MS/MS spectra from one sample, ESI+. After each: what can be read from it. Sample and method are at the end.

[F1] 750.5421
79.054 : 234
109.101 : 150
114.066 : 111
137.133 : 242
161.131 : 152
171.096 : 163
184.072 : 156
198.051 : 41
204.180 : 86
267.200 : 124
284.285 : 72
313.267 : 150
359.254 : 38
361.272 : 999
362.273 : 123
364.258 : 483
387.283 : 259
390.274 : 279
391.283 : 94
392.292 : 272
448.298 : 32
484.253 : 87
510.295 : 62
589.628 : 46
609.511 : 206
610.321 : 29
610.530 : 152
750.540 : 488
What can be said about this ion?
Ion formula C43H77NO7P+; adduct and structure open. Class: Glycerophospholipids. Elutes at 241 s.

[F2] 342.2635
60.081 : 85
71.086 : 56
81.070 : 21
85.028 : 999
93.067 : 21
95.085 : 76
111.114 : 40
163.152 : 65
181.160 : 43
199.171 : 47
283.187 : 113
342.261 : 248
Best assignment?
Ion formula C19H36NO4+; adduct and structure open. Class: Fatty Acyls. Elutes at 245 s.

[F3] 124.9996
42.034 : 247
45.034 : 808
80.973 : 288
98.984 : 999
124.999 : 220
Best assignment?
Ion formula C2H6O4P+; adduct and structure open. May be an in-source fragment. Elutes at 246 s.

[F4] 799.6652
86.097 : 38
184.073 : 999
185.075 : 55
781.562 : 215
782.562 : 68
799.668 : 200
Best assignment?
SM 41:2;O2, C46H91N2O6P, [M+H]+; sphingomyelin by its class-specific fragments. Elutes at 275 s.

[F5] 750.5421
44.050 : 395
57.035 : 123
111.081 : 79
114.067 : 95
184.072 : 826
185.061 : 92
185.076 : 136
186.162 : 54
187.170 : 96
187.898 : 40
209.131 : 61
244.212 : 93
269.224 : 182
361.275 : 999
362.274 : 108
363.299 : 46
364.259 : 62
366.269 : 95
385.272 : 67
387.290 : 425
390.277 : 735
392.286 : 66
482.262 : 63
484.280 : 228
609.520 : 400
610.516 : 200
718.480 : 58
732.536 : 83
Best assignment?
Ion formula C43H77NO7P+; adduct and structure open. Class: Glycerophospholipids. Elutes at 282 s.

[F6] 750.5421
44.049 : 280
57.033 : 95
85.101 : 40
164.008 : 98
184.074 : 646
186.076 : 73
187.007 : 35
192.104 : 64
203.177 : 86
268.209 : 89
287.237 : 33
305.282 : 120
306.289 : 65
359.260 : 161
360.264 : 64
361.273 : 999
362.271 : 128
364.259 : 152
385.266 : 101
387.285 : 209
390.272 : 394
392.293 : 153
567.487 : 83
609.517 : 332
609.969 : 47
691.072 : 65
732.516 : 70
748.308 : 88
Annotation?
Ion formula C43H77NO7P+; adduct and structure open. Class: Glycerophospholipids. Elutes at 286 s.

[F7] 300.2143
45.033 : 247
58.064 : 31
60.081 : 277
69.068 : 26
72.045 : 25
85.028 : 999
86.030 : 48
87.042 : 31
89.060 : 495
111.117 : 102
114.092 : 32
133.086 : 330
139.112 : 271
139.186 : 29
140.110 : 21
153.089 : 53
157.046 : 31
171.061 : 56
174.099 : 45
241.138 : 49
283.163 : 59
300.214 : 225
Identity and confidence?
Assigned ions: 139.112 C9H15O+, 85.028 C4H5O2+, 60.081 C3H10N+. Ion formula C16H30NO4+; adduct and structure open. Class: Fatty Acyls. Elutes at 293 s.

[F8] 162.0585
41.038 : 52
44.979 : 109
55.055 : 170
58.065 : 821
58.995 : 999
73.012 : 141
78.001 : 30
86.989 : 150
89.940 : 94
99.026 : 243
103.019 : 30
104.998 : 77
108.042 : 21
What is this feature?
Peaks explained: 58.995 C2H3S+, 58.065 C3H8N+. C6H12NO2S+; most likely C6H11NO2S as [M+H]+. No structure assigned. Class: Carboxylic acids and derivatives. Elutes at 298 s.
Ranked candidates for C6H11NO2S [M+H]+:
  CC1(C)NC(C(=O)O)CS1 0.29
  2-ethyl-1,3-thiazolidine-4-carboxylic acid, CCC1NC(C(=O)O)CS1 0.24
  6-methylthiomorpholine-3-carboxylic acid, CC1CNC(C(=O)O)CS1 0.04
  none of these 0.43

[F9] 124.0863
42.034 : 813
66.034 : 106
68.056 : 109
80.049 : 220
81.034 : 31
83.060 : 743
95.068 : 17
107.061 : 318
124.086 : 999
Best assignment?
Ion formula C6H10N3+; adduct and structure open. Elutes at 310 s.

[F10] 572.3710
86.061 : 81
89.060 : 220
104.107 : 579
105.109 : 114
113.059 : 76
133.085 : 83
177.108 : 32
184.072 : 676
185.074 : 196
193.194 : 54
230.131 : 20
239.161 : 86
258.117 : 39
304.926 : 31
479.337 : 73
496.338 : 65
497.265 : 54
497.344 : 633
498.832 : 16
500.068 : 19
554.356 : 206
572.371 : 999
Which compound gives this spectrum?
Lipid: LPC 22:4 (C30H54NO7P, [M+H]+). Elutes at 375 s.

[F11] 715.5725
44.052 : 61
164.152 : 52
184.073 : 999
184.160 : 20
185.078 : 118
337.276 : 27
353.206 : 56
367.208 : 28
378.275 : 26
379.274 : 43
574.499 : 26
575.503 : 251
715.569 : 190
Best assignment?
Lipid: SM 35:2;O2 (C40H79N2O6P, [M+H]+). Elutes at 392 s.

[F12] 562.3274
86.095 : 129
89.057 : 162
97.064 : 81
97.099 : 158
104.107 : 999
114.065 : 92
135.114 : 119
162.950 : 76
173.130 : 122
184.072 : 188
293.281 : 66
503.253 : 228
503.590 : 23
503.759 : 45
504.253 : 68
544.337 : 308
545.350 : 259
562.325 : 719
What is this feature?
Main product ions: 503.253 C23H45KO7P+, 104.107 C5H14NO+, 97.064 C6H9O+. Lipid LPC 18:0 (C26H54NO7P, [M+K]+); chains and positions are not fixed. Elutes at 396 s.

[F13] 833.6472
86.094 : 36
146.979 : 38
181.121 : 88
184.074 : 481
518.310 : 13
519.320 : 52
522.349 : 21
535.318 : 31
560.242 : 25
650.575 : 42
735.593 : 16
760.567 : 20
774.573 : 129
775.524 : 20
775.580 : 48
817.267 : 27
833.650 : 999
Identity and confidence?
Fragment formulas: 774.573 C44H82NNaO6P+, 181.121 C11H17O2+. Ion formula C47H91N2NaO6P+; adduct and structure open. Class: Sphingolipids. Elutes at 452 s.

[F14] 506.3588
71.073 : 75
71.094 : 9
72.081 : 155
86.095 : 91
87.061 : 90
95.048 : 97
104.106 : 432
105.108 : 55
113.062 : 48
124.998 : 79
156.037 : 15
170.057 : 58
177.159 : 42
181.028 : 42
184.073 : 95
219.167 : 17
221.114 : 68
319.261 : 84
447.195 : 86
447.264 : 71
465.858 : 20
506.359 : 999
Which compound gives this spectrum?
Fragments: 104.106 C5H14NO+, 72.081 C4H10N+. Ion formula C26H53NO6P+; adduct and structure open. Class: Glycerophospholipids. Elutes at 458 s.

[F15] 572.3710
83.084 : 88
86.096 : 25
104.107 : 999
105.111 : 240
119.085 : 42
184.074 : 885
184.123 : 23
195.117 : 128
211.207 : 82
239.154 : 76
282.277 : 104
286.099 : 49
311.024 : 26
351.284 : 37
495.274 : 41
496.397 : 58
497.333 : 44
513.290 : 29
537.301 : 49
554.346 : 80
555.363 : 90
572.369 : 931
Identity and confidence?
Fragments: 282.277 C18H36NO+, 195.117 C15H15+, 104.107 C5H14NO+. Level 3: LPC 22:4 | C30H54NO7P | [M+H]+. Elutes at 469 s.

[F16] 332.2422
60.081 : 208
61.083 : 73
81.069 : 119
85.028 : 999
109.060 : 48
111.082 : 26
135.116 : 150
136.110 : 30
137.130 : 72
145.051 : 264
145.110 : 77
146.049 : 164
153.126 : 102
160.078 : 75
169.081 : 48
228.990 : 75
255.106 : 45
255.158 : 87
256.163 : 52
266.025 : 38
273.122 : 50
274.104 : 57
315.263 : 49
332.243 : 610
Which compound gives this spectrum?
Assigned ions: 255.158 C14H23O4+, 153.126 C10H17O+, 135.116 C10H15+, 85.028 C4H5O2+, 81.069 C6H9+, 60.081 C3H10N+. Level 3: CAR 10:0;O | C17H33NO5 | [M+H]+. Elutes at 526 s.

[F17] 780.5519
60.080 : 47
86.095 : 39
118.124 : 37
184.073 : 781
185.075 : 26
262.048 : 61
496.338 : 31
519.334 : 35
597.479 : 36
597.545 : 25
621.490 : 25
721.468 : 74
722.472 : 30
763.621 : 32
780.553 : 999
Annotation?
PC 36:5, C44H78NO8P, [M+H]+; phosphatidylcholine by its class-specific fragments. Sum composition; the individual chains are not resolved. Elutes at 532 s.

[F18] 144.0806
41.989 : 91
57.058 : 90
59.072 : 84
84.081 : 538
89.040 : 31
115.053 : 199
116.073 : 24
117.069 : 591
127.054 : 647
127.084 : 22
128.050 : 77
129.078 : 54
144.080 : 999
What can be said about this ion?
Ion formula C10H10N+; adduct and structure open. Elutes at 538 s.

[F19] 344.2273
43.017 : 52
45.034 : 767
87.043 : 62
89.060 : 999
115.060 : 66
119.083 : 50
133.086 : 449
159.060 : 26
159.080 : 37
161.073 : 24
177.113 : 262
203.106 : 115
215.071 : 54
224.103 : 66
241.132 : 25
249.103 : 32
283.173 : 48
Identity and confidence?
Ion formula C14H34NO8+; adduct and structure open. Class: Organooxygen compounds. Elutes at 542 s.

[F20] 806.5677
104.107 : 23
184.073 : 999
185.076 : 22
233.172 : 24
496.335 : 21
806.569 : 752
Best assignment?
phosphatidylcholine; PC 38:6; C46H80NO8P; [M+H]+. Elutes at 547 s.

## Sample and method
Source: Homo sapiens
MS platform: 6545 Q-TOF LC/MS
Dose: 10 uL injection
Dataset: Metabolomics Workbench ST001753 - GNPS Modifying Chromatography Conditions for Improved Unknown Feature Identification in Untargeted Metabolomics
Keywords: GNPS
